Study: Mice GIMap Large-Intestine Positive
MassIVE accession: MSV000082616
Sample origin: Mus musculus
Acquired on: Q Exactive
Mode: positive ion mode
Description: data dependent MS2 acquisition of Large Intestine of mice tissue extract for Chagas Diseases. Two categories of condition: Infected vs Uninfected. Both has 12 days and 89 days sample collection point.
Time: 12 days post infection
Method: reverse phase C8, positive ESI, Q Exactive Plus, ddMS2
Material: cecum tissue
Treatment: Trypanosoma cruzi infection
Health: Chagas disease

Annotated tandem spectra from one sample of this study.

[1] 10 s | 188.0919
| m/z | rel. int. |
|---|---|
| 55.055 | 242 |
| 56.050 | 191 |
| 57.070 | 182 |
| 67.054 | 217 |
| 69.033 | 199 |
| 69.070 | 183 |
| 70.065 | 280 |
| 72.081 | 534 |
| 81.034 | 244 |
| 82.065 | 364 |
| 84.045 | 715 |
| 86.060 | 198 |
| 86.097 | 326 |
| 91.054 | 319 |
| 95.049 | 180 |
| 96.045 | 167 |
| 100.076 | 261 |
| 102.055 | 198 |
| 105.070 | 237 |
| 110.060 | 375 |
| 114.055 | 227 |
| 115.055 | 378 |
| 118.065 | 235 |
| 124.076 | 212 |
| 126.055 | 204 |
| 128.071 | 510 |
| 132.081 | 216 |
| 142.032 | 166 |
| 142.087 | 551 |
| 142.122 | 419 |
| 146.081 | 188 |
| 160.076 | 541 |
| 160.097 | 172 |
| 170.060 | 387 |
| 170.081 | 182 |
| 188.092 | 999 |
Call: The ion is C8H14NO4+.
Peaks:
- 188.092 precursor
- 170.081 C8H12NO3+
- 160.097 C7H14NO3+
- 146.081 C6H12NO3+
- 142.087 C7H12NO2+
- 128.071 C6H10NO2+
- 126.055 C6H8NO2+
- 124.076 C7H10NO+
- 114.055 C5H8NO2+
- 110.060 C6H8NO+
- 102.055 C4H8NO2+
- 100.076 C5H10NO+
- 96.045 C5H6NO+
- 95.049 C6H7O+
- 91.054 C7H7+
- 86.097 C5H12N+
- 86.060 C4H8NO+
- 84.045 C4H6NO+
- 82.065 C5H8N+
- 81.034 C5H5O+
- 72.081 C4H10N+
- 70.065 C4H8N+
- 69.070 C5H9+
- 69.033 C4H5O+
- 67.054 C5H7+
- 57.070 C4H9+
- 56.050 C3H6N+
- 55.055 C4H7+

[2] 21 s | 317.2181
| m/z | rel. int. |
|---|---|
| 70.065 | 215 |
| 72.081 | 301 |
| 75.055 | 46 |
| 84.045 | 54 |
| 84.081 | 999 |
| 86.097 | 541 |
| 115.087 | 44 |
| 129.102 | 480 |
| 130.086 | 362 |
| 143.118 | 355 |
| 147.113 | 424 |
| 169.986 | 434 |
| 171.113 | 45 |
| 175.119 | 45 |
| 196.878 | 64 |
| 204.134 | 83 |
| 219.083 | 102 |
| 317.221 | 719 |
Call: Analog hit: isoleucylisoleucyllysine | CCC(C)C(N)C(=O)NC(C(=O)NC(CCCCN)C(=O)O)C(C)CC | [M+H]+ | delta -56.0626 | -C4H8. Ion C14H29N4O4+, neutral C14H28N4O4. The formula is firmer than the structure.
Peaks:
- 317.221 precursor
- 204.134 C8H18N3O3+
- 171.113 C8H15N2O2+
- 147.113 C6H15N2O2+
- 143.118 C7H15N2O+
- 130.086 C6H12NO2+
- 129.102 C6H13N2O+
- 86.097 C5H12N+
- 84.081 C5H10N+
- 84.045 C4H6NO+
- 72.081 C4H10N+
- 70.065 C4H8N+

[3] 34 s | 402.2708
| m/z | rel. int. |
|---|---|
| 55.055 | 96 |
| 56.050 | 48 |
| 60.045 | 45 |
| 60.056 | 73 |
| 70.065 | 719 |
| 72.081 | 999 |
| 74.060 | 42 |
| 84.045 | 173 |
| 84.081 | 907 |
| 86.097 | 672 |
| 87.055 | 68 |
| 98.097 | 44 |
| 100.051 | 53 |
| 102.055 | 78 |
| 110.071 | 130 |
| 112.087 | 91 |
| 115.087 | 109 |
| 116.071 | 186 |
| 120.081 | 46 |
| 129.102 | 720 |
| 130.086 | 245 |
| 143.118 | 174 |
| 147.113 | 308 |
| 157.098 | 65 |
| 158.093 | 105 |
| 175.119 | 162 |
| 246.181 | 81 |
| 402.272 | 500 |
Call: Likely formula C18H35N5O5 ([M+H]+, ion C18H36N5O5+).
Peaks:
- 402.272 precursor
- 246.181 C11H24N3O3+
- 175.119 C6H15N4O2+
- 158.093 C6H12N3O2+
- 157.098 C7H13N2O2+
- 147.113 C6H15N2O2+
- 143.118 C7H15N2O+
- 130.086 C6H12NO2+
- 129.102 C6H13N2O+
- 120.081 C8H10N+
- 116.071 C5H10NO2+
- 115.087 C5H11N2O+
- 112.087 C5H10N3+
- 110.071 C5H8N3+
- 102.055 C4H8NO2+
- 100.051 C3H6N3O+
- 98.097 C6H12N+
- 87.055 C3H7N2O+
- 86.097 C5H12N+
- 84.081 C5H10N+
- 84.045 C4H6NO+
- 74.060 C3H8NO+
- 72.081 C4H10N+
- 70.065 C4H8N+
- 60.045 C2H6NO+
- 56.050 C3H6N+
- 55.055 C4H7+
